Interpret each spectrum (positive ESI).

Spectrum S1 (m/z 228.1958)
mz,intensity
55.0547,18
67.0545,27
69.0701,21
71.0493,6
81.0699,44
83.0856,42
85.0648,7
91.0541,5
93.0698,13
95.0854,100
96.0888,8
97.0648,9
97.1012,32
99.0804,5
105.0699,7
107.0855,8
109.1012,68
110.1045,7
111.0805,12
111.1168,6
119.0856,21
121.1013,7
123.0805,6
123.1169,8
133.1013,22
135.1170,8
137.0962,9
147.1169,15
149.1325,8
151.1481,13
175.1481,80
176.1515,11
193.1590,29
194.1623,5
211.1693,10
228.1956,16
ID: Composition C13H26NO2+; not identified further. Likely class: Fatty Acyls. Retention time: 4.2 min.
Assigned peaks: 228.1956 C13H26NO2+ (precursor) | 211.1693 C13H23O2+ loss of NH3 | 193.1590 C13H21O+ loss of H2O + NH3 | 175.1481 C13H19+ loss of 2 H2O + NH3 | 151.1481 C11H19+ loss of C2H7NO2 | 149.1325 C11H17+ loss of C2H9NO2 | 147.1169 C11H15+ loss of C2H11NO2 | 135.1170 C10H15+ loss of C3H11NO2 | 133.1013 C10H13+ loss of C3H13NO2 | 123.1169 C9H15+ | 123.0805 C8H11O+ | 121.1013 C9H13+ | 119.0856 C9H11+ | 111.1168 C8H15+ | 111.0805 C7H11O+ | 109.1012 C8H13+ | 107.0855 C8H11+ | 105.0699 C8H9+ | 99.0804 C6H11O+ | 97.1012 C7H13+ | 97.0648 C6H9O+ | 95.0854 C7H11+ | 93.0698 C7H9+ | 91.0541 C7H7+ | 85.0648 C5H9O+ | 83.0856 C6H11+ | 81.0699 C6H9+ | 71.0493 C4H7O+ | 69.0701 C5H9+ | 67.0545 C5H7+ | 55.0547 C4H7+

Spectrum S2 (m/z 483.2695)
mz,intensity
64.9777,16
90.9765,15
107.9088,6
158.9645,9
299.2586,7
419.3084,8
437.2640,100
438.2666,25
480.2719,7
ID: Unassigned. Retention time: 4.9 min.

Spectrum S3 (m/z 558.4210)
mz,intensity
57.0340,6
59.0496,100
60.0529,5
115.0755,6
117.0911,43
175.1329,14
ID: Best structure, with high confidence: PPG (9), CC(O)COC(C)COC(C)COC(C)COC(C)COC(C)COC(C)COC(C)COC(C)CO (C27H56O10, [M+NH4]+). Retention time: 4.2 min.
Assigned peaks: 175.1329 C9H19O3+ | 117.0911 C6H13O2+ | 115.0755 C6H11O2+ | 59.0496 C3H7O+ | 57.0340 C3H5O+
Possible structures for C27H56O10 [M+NH4]+ (probability): PPG (9), CC(O)COC(C)COC(C)COC(C)COC(C)COC(C)COC(C)COC(C)COC(C)CO, p=96% | something else, p=4%

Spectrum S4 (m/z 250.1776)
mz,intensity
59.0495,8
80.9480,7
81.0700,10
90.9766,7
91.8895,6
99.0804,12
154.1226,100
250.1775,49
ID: Composition C13H25NNaO2+; not identified further. This ion alone may not settle the call. Retention time: 4.6 min.
Assigned peaks: 250.1775 C13H25NNaO2+ (precursor) | 154.1226 C9H16NO+ loss of C4H9NaO | 99.0804 C6H11O+ | 81.0700 C6H9+ | 59.0495 C3H7O+

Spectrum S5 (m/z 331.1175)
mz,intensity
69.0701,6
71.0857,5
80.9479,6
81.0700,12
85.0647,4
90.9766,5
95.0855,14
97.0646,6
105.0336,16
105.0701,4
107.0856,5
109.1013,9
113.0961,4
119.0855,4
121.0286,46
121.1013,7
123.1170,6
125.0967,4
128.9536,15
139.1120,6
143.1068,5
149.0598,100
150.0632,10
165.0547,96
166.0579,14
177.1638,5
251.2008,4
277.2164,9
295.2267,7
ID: Ion C18H19O6+, likely [M+H]+ of C18H18O6; structure open. Likely class: Benzene and substituted derivatives. Retention time: 4.3 min.
Assigned peaks: 165.0547 C9H9O3+ | 149.0598 C9H9O2+ | 125.0967 C8H13O+ | 121.1013 C9H13+ | 121.0286 C7H5O2+ | 119.0855 C9H11+ | 113.0961 C7H13O+ | 109.1013 C8H13+ | 107.0856 C8H11+ | 105.0701 C8H9+ | 105.0336 C7H5O+ | 97.0646 C6H9O+ | 95.0855 C7H11+ | 85.0647 C5H9O+ | 81.0700 C6H9+ | 71.0857 C5H11+ | 69.0701 C5H9+
Possible structures for C18H18O6 [M+H]+ (probability): O=C(OCCOCCOC(=O)c1ccc(O)cc1)c1ccccc1 (in silico), p=15% | O=C(OCCOCCOC(=O)c1ccccc1O)c1ccccc1 (in silico), p=3% | something else, p=82%

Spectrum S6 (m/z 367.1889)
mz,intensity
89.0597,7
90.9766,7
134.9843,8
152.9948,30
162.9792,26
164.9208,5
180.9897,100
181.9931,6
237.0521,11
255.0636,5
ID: Ion C16H32O7P+, likely [M+H]+ of C16H31O7P; structure open. Retention time: 4.8 min.
Assigned peaks: 255.0636 C8H16O7P+ | 237.0521 C8H14O6P+ | 180.9897 C4H6O6P+ | 162.9792 C4H4O5P+ | 152.9948 C3H6O5P+ | 134.9843 C3H4O4P+ | 89.0597 C4H9O2+
Possible structures for C16H31O7P [M+H]+ (probability): CCCCOC(=O)CC(C(=O)O)P(=O)(OCCCC)OCCCC (in silico), p=7% | CCCCOC(=O)CC(C(=O)OCCCC)P(=O)(OCC)OCC (in silico), p=5% | something else, p=88%

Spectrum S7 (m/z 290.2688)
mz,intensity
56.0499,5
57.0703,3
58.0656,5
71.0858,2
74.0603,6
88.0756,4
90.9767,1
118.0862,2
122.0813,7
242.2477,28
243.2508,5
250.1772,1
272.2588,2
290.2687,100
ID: Composition C16H36NO3+; not identified further. Likely class: Organonitrogen compounds. Retention time: 4.3 min.
Assigned peaks: 290.2687 C16H36NO3+ (precursor) | 272.2588 C16H34NO2+ loss of H2O | 242.2477 C15H32NO+ loss of CH4O2 | 122.0813 C4H12NO3+ | 118.0862 C5H12NO2+ | 88.0756 C4H10NO+ | 74.0603 C3H8NO+ | 71.0858 C5H11+ | 58.0656 C3H8N+ | 57.0703 C4H9+ | 56.0499 C3H6N+

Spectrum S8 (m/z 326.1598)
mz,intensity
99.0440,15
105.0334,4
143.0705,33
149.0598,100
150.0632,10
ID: Ion C16H24NO6+, likely [M+NH4]+ of C16H20O6; structure open. Likely class: Benzene and substituted derivatives. Retention time: 4.0 min.
Assigned peaks: 149.0598 C9H9O2+ | 143.0705 C7H11O3+ | 105.0334 C7H5O+ | 99.0440 C5H7O2+
Possible structures for C16H20O6 [M+NH4]+ (probability): CC(=O)CCC(=O)OCCOCCOC(=O)c1ccccc1 (in silico), p=20% | something else, p=80%

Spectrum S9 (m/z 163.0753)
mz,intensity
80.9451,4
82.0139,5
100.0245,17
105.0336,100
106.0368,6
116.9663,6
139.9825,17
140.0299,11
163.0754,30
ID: Composition C10H11O2+; not identified further. Possibly formed in the source. Retention time: 4.1 min.
Assigned peaks: 163.0754 C10H11O2+ (precursor) | 105.0336 C7H5O+ loss of C3H6O

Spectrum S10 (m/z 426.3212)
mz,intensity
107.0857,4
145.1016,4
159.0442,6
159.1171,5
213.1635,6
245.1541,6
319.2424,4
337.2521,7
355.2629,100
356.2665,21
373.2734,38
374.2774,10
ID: Formula C24H40O5, ion [M+NH4]+. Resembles cholic acid (CC(CCC(=O)O)C1CCC2C3C(O)CC4CC(O)CCC4(C)C3CC(O)C12C) but not peak for peak; possibly an isomer. Retention time: 4.3 min.
Assigned peaks: 373.2734 C24H37O3+ loss of 2 H2O + NH3 | 355.2629 C24H35O2+ loss of H9NO3 | 337.2521 C24H33O+ loss of H11NO4 | 213.1635 C16H21+ | 159.1171 C12H15+ | 145.1016 C11H13+ | 107.0857 C8H11+

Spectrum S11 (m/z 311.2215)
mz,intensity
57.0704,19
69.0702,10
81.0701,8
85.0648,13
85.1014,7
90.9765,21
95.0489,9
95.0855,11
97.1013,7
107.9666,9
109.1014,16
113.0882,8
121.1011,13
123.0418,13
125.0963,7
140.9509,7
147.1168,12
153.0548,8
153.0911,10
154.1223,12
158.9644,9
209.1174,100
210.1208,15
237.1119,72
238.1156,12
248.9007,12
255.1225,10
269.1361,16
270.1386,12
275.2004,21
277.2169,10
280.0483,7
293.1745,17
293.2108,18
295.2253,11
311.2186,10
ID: Composition C18H31O4+; not identified further. Retention time: 4.5 min.
Assigned peaks: 311.2186 C18H31O4+ (precursor) | 293.2108 C18H29O3+ loss of H2O | 275.2004 C18H27O2+ loss of 2 H2O | 209.1174 C12H17O3+ | 153.0911 C9H13O2+ | 153.0548 C8H9O3+ | 147.1168 C11H15+ | 125.0963 C8H13O+ | 121.1011 C9H13+ | 109.1014 C8H13+ | 97.1013 C7H13+ | 95.0855 C7H11+ | 95.0489 C6H7O+ | 85.1014 C6H13+ | 85.0648 C5H9O+ | 81.0701 C6H9+ | 69.0702 C5H9+ | 57.0704 C4H9+

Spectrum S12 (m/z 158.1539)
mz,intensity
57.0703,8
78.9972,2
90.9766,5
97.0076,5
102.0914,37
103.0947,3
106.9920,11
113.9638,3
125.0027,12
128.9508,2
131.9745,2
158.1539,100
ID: Composition C9H20NO+; not identified further. Retention time: 4.1 min.
Assigned peaks: 158.1539 C9H20NO+ (precursor) | 102.0914 C5H12NO+ loss of C4H8 | 57.0703 C4H9+

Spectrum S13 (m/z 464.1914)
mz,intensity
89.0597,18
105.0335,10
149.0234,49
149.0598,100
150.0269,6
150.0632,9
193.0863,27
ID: Ion C23H30NO9+, likely [M+NH4]+ of C23H26O9; structure open. Likely class: Benzene and substituted derivatives. Retention time: 4.3 min.
Assigned peaks: 193.0863 C11H13O3+ | 149.0598 C9H9O2+ | 149.0234 C8H5O3+ | 105.0335 C7H5O+ | 89.0597 C4H9O2+
Possible structures for C23H26O9 [M+NH4]+ (probability): O=C(OCCOCCOC(=O)c1ccccc1C(=O)OCCOCCO)c1ccccc1 (in silico), p=23% | something else, p=77%

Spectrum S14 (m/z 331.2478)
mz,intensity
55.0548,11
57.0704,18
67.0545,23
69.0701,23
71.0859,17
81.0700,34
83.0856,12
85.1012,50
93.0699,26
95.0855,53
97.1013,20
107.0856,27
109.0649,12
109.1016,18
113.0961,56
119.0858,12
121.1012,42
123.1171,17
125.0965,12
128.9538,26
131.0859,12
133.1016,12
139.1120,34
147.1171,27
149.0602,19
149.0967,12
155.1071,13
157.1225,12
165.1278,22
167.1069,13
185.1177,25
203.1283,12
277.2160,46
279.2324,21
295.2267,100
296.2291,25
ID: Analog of FA 18:1;O2; mass difference +15.9949, +O. (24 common, 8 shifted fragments) Likely C18H34O5, observed as [M+H]+. The scaffold is a hypothesis. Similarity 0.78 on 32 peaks. Retention time: 4.5 min.
Assigned peaks: 295.2267 C18H31O3+ loss of 2 H2O | 277.2160 C18H29O2+ loss of 3 H2O | 203.1283 C10H19O4+ | 167.1069 C10H15O2+ | 165.1278 C11H17O+ | 149.0967 C10H13O+ | 149.0602 C9H9O2+ | 147.1171 C11H15+ | 139.1120 C9H15O+ | 133.1016 C10H13+ | 125.0965 C8H13O+ | 123.1171 C9H15+ | 121.1012 C9H13+ | 119.0858 C9H11+ | 113.0961 C7H13O+ | 109.1016 C8H13+ | 109.0649 C7H9O+ | 107.0856 C8H11+ | 97.1013 C7H13+ | 95.0855 C7H11+ | 93.0699 C7H9+ | 85.1012 C6H13+ | 83.0856 C6H11+ | 81.0700 C6H9+ | 71.0859 C5H11+ | 69.0701 C5H9+ | 67.0545 C5H7+ | 57.0704 C4H9+ | 55.0548 C4H7+

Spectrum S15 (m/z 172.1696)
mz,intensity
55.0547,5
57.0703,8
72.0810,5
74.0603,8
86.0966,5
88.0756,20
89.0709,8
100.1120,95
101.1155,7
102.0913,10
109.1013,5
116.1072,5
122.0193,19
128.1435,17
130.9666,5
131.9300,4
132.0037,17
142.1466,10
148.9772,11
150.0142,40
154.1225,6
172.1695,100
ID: Ion C10H22NO+, likely [M+H]+ of C10H21NO; structure open. Retention time: 4.4 min.
Assigned peaks: 172.1695 C10H22NO+ (precursor) | 128.1435 C8H18N+ loss of C2H4O | 116.1072 C6H14NO+ loss of C4H8 | 109.1013 C8H13+ loss of C2H9NO | 102.0913 C5H12NO+ loss of C5H10 | 100.1120 C6H14N+ loss of C4H8O | 88.0756 C4H10NO+ loss of C6H12 | 86.0966 C5H12N+ loss of C5H10O | 74.0603 C3H8NO+ loss of C7H14 | 72.0810 C4H10N+ | 57.0703 C4H9+ | 55.0547 C4H7+
Possible structures for C10H21NO [M+H]+ (probability): N,N-Dimethyloctanamide, CCCCCCCC(=O)N(C)C, p=8% | N-pentylpentanamide, CCCCCNC(=O)CCCC, p=5% | Decanamide, CCCCCCCCCC(N)=O, p=5% | something else, p=82%

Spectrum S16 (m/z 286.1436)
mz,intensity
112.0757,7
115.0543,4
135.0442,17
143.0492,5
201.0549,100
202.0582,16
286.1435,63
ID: [M+H]+, C17H19NO3, O=C(C=CC=Cc1ccc2c(c1)OCO2)N1CCCCC1, Piperine [level 2]. Compound class: Alkaloids and derivatives. Retention time: 4.6 min.
Assigned peaks: 286.1435 C17H20NO3+ (precursor) | 201.0549 C12H9O3+ (piece *C(=O)C=CC=Cc1ccc2c(c1)OCO2) | 143.0492 C10H7O+ | 135.0442 C8H7O2+ | 115.0543 C9H7+ | 112.0757 C6H10NO+ (piece *C(=O)N1CCCCC1)

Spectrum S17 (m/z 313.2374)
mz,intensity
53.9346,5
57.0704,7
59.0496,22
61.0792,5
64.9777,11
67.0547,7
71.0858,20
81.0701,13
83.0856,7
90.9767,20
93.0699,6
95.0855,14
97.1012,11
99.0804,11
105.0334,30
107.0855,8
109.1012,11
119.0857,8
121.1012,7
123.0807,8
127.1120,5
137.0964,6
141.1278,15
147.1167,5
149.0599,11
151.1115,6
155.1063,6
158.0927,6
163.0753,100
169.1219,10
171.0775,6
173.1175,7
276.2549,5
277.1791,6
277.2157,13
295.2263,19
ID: Composition C18H33O4+; not identified further. Retention time: 4.2 min.
Assigned peaks: 295.2263 C18H31O3+ loss of H2O | 277.2157 C18H29O2+ loss of 2 H2O | 173.1175 C9H17O3+ | 169.1219 C10H17O2+ | 163.0753 C10H11O2+ | 155.1063 C9H15O2+ | 151.1115 C10H15O+ | 149.0599 C9H9O2+ | 147.1167 C11H15+ | 141.1278 C9H17O+ | 137.0964 C9H13O+ | 127.1120 C8H15O+ | 123.0807 C8H11O+ | 121.1012 C9H13+ | 119.0857 C9H11+ | 109.1012 C8H13+ | 107.0855 C8H11+ | 105.0334 C7H5O+ | 99.0804 C6H11O+ | 97.1012 C7H13+ | 95.0855 C7H11+ | 93.0699 C7H9+ | 83.0856 C6H11+ | 81.0701 C6H9+ | 71.0858 C5H11+ | 67.0547 C5H7+ | 59.0496 C3H7O+ | 57.0704 C4H9+

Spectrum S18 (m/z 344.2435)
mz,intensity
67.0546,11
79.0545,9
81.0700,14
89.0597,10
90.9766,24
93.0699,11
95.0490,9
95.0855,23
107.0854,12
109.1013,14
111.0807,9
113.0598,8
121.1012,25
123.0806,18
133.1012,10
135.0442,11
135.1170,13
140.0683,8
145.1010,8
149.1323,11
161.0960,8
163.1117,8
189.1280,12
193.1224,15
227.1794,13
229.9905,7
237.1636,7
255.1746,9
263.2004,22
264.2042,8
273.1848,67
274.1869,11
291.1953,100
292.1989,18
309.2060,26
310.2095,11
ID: Ion C18H34NO5+, likely [M+NH4]+ of C18H30O5; structure open. Retention time: 4.4 min.
Assigned peaks: 309.2060 C18H29O4+ loss of H2O + NH3 | 291.1953 C18H27O3+ loss of 2 H2O + NH3 | 273.1848 C18H25O2+ loss of H9NO3 | 263.2004 C17H27O2+ loss of CH7NO3 | 255.1746 C18H23O+ loss of H11NO4 | 227.1794 C17H23+ | 189.1280 C13H17O+ | 163.1117 C11H15O+ | 161.0960 C11H13O+ | 149.1323 C11H17+ | 145.1010 C11H13+ | 135.1170 C10H15+ | 135.0442 C8H7O2+ | 133.1012 C10H13+ | 123.0806 C8H11O+ | 121.1012 C9H13+ | 113.0598 C6H9O2+ | 111.0807 C7H11O+ | 109.1013 C8H13+ | 107.0854 C8H11+ | 95.0855 C7H11+ | 95.0490 C6H7O+ | 93.0699 C7H9+ | 81.0700 C6H9+ | 79.0545 C6H7+ | 67.0546 C5H7+

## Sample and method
Sample origin: Homo sapiens
Mass spectrometer: Q Exactive
This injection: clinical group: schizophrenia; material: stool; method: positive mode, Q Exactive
Project: Schizophrenia and aging study
MassIVE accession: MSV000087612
